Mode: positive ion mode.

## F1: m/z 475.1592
107.0490 -- 54 = C7H7O+, 121.0646 -- 14 = C8H9O+, 133.0647 -- 100 = C9H9O+, 145.0647 -- 7 = C10H9O+, 149.0597 -- 11 = C9H9O2+, 179.1065 -- 13 = C11H15O2+, 245.0958 -- 7 = C18H13O+, 263.1061 -- 27 = C18H15O2+
281.1164 -- 40 = C18H17O3+, 299.1268 -- 32 = C18H19O4+
Likely formula C24H26O10 ([M+H]+, ion C24H27O10+). Estimated probability 0.98. Retention 3.5 min.
Possible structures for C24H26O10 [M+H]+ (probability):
- Enterolactone 3''-glucuronide, O=C1OCC(Cc2cccc(OC3OC(C(=O)O)C(O)C(O)C3O)c2)C1Cc1cccc(O)c1, p=0.36
- Enterolactone 3'-glucuronide, O=C1OCC(Cc2cccc(O)c2)C1Cc1cccc(OC2OC(C(=O)O)C(O)C(O)C2O)c1, p=0.32
- none of these, p=0.32

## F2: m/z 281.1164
105.0697 -- 4 = C8H9+, 107.0491 -- 6 = C7H7O+, 133.0647 -- 100 = C9H9O+, 134.0681 -- 4, 149.0598 -- 10 = C9H9O2+, 235.1116 -- 2, 245.0957 -- 6 = C18H13O+, 263.0484 -- 5
263.1061 -- 17 = C18H15O2+, 281.1148 -- 21 = C18H17O3+ (precursor)
Composition C18H17O3+; not identified further. Estimated probability 0.98. Co-elutes with F1, which gives this ion as a fragment: possibly formed in the source. Retention 3.5 min.

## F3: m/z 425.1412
104.1069 -- 7, 153.1271 -- 10 = C10H17O+, 187.1099 -- 8 = C11H16NaO+, 191.1064 -- 16 = C12H15O2+, 213.1485 -- 33 = C12H21O3+, 214.1514 -- 7, 231.0991 -- 31 = C12H16NaO3+, 249.1095 -- 100 = C12H18NaO4+
365.2329 -- 10, 425.1416 -- 28 = C18H26NaO10+ (precursor)
Likely formula C18H26O10 ([M+Na]+, ion C18H26NaO10+). Estimated probability 0.97. Retention 3.5 min.

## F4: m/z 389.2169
69.0702 -- 70 = C5H9+, 81.0699 -- 31 = C6H9+, 111.1168 -- 31 = C8H15+, 121.1012 -- 39 = C9H13+, 125.0960 -- 34 = C8H13O+, 135.1167 -- 47 = C10H15+, 139.1116 -- 56 = C9H15O+, 177.1636 -- 78 = C13H21+
195.1379 -- 34 = C12H19O2+, 195.1741 -- 100 = C13H23O+
Likely formula C19H32O8 ([M+H]+, ion C19H33O8+). Estimated probability 0.76. Retention 3.5 min.

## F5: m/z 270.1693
79.0544 -- 42 = C6H7+, 86.0601 -- 22 = C4H8NO+, 87.0441 -- 100 = C4H7O2+, 93.0698 -- 51 = C7H9+, 95.0855 -- 31 = C7H11+, 97.0648 -- 24 = C6H9O+, 121.1010 -- 36 = C9H13+, 130.0497 -- 22 = C5H8NO3+
140.0706 -- 22 = C7H10NO2+, 270.1691 -- 21 = C14H24NO4+ (precursor)
Likely formula C14H23NO4 ([M+H]+, ion C14H24NO4+). Estimated probability 0.76. Retention 3.5 min.

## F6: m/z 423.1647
123.0551 -- 6, 147.1168 -- 12 = C11H15+, 151.0753 -- 100 = C9H11O2+, 165.1274 -- 13 = C11H17O+, 193.1221 -- 20 = C12H17O2+, 229.1222 -- 11 = C15H17O2+, 229.1436 -- 18 = C12H21O4+, 247.1326 -- 26 = C15H19O3+
291.0853 -- 6 = C15H15O6+, 311.0798 -- 9
Composition C21H27O9+; not identified further. Estimated probability 0.98. Retention 3.6 min.

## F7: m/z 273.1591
84.0808 -- 81 = C5H10N+, 130.0862 -- 21 = C6H12NO2+, 144.0807 -- 45 = C10H10N+, 156.0811 -- 4, 210.1277 -- 100 = C15H16N+, 211.1311 -- 9, 227.1545 -- 3, 228.1382 -- 15 = C15H18NO+
256.1330 -- 3, 273.1593 -- 91 = C16H21N2O2+ (precursor)
Likely formula C16H20N2O2 ([M+H]+, ion C16H21N2O2+). Estimated probability 0.95. Retention 3.7 min.

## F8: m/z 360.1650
79.0544 -- 8 = C6H7+, 81.0700 -- 5 = C6H9+, 85.0285 -- 6 = C4H5O2+, 93.0698 -- 17 = C7H9+, 111.0440 -- 8, 121.1011 -- 41 = C9H13+, 149.0961 -- 19 = C10H13O+, 167.1067 -- 100 = C10H15O2+
185.1169 -- 8 = C10H17O3+, 230.1209 -- 16
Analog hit: [(2S,3R,4S,5S,6R)-3,4,5-trihydroxy-6-(hydroxymethyl)oxan-2-yl] (2E,6E)-8-hydroxy-2,6-dimethylocta-2,6-dienoate | CC(=CCO)CCC=C(C)C(=O)OC1OC(CO)C(O)C(O)C1O | [M+NH4]+ | delta -4.0313 | -H4. That gives C16H22O8 ([M+NH4]+). Treat the relationship as a lead only. Retention 3.7 min.

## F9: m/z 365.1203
81.0700 -- 17 = C6H9+, 85.0284 -- 19 = C4H5O2+, 122.0270 -- 15, 167.1065 -- 13 = C10H15O2+, 181.0104 -- 15 = C6H6NaO5+, 189.0886 -- 100 = C10H14NaO2+, 199.0213 -- 71 = C6H8NaO6+, 329.2107 -- 24
347.2217 -- 15, 365.1203 -- 31 = C16H22NaO8+ (precursor)
Likely formula C16H22O8 ([M+Na]+, ion C16H22NaO8+). Estimated probability 0.94. Retention 3.7 min.

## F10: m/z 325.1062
123.0440 -- 65 = C7H7O2+, 135.0440 -- 100 = C8H7O2+, 173.0597 -- 45 = C11H9O2+, 185.0597 -- 31 = C12H9O2+, 231.0804 -- 22 = C17H11O+, 249.0907 -- 27 = C17H13O2+, 255.0648 -- 52 = C15H11O4+, 277.0854 -- 46 = C18H13O3+
289.0854 -- 38 = C19H13O3+, 307.0955 -- 38 = C19H15O4+
Level 3: related to the [M+H-H2O]+ ion of Sesamin, c1cc2c(cc1C1OCC3C(c4ccc5c(c4)OCO5)OCC13)OCO2, with -C (-12.0000 Da). That gives C19H17O5+. The scaffold is a hypothesis. Retention 3.8 min.

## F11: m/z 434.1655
139.1116 -- 7 = C9H15O+, 181.0858 -- 100 = C10H13O3+, 182.0891 -- 5, 205.1586 -- 7 = C14H21O+, 223.0965 -- 76 = C12H15O4+, 223.1329 -- 5 = C13H19O3+, 223.1690 -- 22 = C14H23O2+, 224.0998 -- 5
241.1071 -- 19 = C12H17O5+, 339.1077 -- 8 = C16H19O8+
Likely formula C18H24O11 ([M+NH4]+, ion C18H28NO11+). Estimated probability 0.96. Retention 3.8 min.

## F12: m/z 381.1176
57.0703 -- 10 = C4H9+, 81.0700 -- 7 = C6H9+, 85.0284 -- 32 = C4H5O2+, 123.1167 -- 8 = C9H15+, 141.0183 -- 9 = C6H5O4+, 149.0232 -- 65 = C8H5O3+, 181.0858 -- 100 = C10H13O3+, 215.0336 -- 7 = C12H7O4+
223.0959 -- 6 = C12H15O4+, 339.1075 -- 22 = C16H19O8+
Best ion formula, uncertain: C18H21O9+. Estimated probability 0.58. Retention 3.8 min.

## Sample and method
Sample origin: Homo sapiens
Mass spectrometer: Q Exactive
Material: urine
Method: C18 RP-UHPLC, positive mode, Q Exactive
Data set: IIN - Seed Urine Data
Accession: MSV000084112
